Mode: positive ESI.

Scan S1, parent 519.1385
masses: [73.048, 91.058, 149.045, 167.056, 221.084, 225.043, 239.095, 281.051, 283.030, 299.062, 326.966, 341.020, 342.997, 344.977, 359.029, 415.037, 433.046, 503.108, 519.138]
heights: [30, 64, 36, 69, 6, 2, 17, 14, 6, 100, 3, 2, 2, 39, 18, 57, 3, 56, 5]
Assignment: Not annotated. Retention 16.6 min.

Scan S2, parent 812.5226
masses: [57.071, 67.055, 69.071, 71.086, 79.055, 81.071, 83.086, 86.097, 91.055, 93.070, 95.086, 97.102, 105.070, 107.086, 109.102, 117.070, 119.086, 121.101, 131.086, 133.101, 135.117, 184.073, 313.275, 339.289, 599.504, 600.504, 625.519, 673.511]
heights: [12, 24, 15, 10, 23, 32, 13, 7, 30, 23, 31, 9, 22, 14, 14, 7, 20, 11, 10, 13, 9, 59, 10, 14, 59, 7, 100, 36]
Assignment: Ion formula probably C47H75NO8P+. Retention 16.6 min.
Annotated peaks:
  57.071 C4H9+
  67.055 C5H7+
  69.071 C5H9+
  71.086 C5H11+
  79.055 C6H7+
  81.071 C6H9+
  83.086 C6H11+
  86.097 C5H12N+
  91.055 C7H7+
  93.070 C7H9+
  95.086 C7H11+
  97.102 C7H13+
  105.070 C8H9+
  107.086 C8H11+
  109.102 C8H13+
  117.070 C9H9+
  119.086 C9H11+
  121.101 C9H13+
  131.086 C10H11+
  133.101 C10H13+
  135.117 C10H15+
  313.275 C19H37O3+
  599.504 C39H67O4+
  625.519 C41H69O4+ loss of C6H6NO4P

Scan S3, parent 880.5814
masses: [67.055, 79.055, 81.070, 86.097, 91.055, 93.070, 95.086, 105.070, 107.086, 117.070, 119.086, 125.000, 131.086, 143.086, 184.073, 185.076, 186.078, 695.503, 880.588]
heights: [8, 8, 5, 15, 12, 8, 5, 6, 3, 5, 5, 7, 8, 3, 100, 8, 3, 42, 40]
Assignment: [M+H]+ of PC 44:11, C52H82NO8P (rule-based lipid annotation). Retention 16.7 min.
Annotated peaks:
  67.055 C5H7+
  79.055 C6H7+
  81.070 C6H9+
  86.097 C5H12N+
  91.055 C7H7+
  93.070 C7H9+
  95.086 C7H11+
  105.070 C8H9+
  117.070 C9H9+
  119.086 C9H11+
  125.000 C2H6O4P+
  131.086 C10H11+
  695.503 C40H72O7P+ loss of C12H11NO
  880.588 C52H83NO8P+ (precursor)

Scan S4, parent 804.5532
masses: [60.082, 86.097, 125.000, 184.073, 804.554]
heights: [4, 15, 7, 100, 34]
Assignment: [M+H]+ of PC 38:7, C46H78NO8P (rule-based lipid annotation). Retention 16.7 min.
Annotated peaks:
  86.097 C5H12N+
  125.000 C2H6O4P+
  804.554 C46H79NO8P+ (precursor)

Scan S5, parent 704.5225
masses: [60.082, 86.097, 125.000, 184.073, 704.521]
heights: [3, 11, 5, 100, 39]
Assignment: PC 30:1, C38H74NO8P, [M+H]+; phosphatidylcholine by its class-specific fragments. Retention 16.7 min.
Annotated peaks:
  86.097 C5H12N+
  125.000 C2H6O4P+
  704.521 C38H75NO8P+ (precursor)

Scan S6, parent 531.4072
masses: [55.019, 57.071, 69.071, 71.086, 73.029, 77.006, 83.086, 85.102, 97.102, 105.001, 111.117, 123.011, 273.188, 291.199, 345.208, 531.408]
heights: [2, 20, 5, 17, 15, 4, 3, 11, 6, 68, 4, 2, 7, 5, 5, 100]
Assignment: Level 3: C30H58O5S | [M+H]+ | CCCCCCCCCCCCOC(=O)CCSCCC(=O)OCCCCCCC(O)CCCCC or isomer Chain isomers are possible. Retention 16.7 min.
Annotated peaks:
  71.086 C5H11+
  73.029 C3H5O2+
  77.006 C2H5OS+
  83.086 C6H11+
  85.102 C6H13+
  97.102 C7H13+
  105.001 C3H5O2S+
  111.117 C8H15+
  123.011 C3H7O3S+
  273.188 C15H29O2S+
  291.199 C15H31O3S+
  531.408 C30H59O5S+ (precursor)

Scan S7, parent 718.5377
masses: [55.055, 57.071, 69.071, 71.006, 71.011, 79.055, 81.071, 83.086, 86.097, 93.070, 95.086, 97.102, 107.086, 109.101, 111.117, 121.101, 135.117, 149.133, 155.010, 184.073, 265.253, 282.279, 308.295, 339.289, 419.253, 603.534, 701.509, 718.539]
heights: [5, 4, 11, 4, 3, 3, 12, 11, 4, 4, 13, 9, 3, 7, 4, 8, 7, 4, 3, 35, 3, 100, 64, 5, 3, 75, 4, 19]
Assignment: Ion formula C39H77NO8P+; adduct and structure open. Retention 16.7 min.
Annotated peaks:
  55.055 C4H7+
  69.071 C5H9+
  81.071 C6H9+
  83.086 C6H11+
  95.086 C7H11+
  97.102 C7H13+
  109.101 C8H13+
  111.117 C8H15+
  121.101 C9H13+
  135.117 C10H15+
  149.133 C11H17+
  282.279 C18H36NO+
  308.295 C20H38NO+
  718.539 C39H77NO8P+ (precursor)

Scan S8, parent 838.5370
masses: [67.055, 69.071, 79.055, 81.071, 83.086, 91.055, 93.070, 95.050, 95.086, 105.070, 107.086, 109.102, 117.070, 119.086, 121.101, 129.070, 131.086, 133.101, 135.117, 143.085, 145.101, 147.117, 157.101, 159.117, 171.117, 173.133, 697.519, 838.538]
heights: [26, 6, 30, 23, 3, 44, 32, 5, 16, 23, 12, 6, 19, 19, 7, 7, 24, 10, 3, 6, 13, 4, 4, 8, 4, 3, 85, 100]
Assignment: phosphatidylethanolamine; PE 44:11; C49H76NO8P; [M+H]+. Retention 16.8 min.
Annotated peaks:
  67.055 C5H7+
  69.071 C5H9+
  79.055 C6H7+
  81.071 C6H9+
  91.055 C7H7+
  93.070 C7H9+
  95.050 C6H7O+
  95.086 C7H11+
  105.070 C8H9+
  107.086 C8H11+
  109.102 C8H13+
  117.070 C9H9+
  119.086 C9H11+
  121.101 C9H13+
  129.070 C10H9+
  131.086 C10H11+
  133.101 C10H13+
  143.085 C11H11+
  145.101 C11H13+
  147.117 C11H15+
  157.101 C12H13+
  159.117 C12H15+
  171.117 C13H15+
  838.538 C49H77NO8P+ (precursor)

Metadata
Sample origin: Mus musculus
Acquired on: Q Exactive
Study design: LC-MS/MS data from mouse whole brain lipid extracts and lipid standard mixes were acquired to support FDR-controlled metabolite annotation for imaging mass spectrometry. The runs differ mainly in collision energy and sample type (brain extract vs standard mix).
Extract: chloroform lipid extract, 3x diluted
Material: whole brain
Method: reverse phase LC, Q Exactive, positive mode
Genotype: wild type
Data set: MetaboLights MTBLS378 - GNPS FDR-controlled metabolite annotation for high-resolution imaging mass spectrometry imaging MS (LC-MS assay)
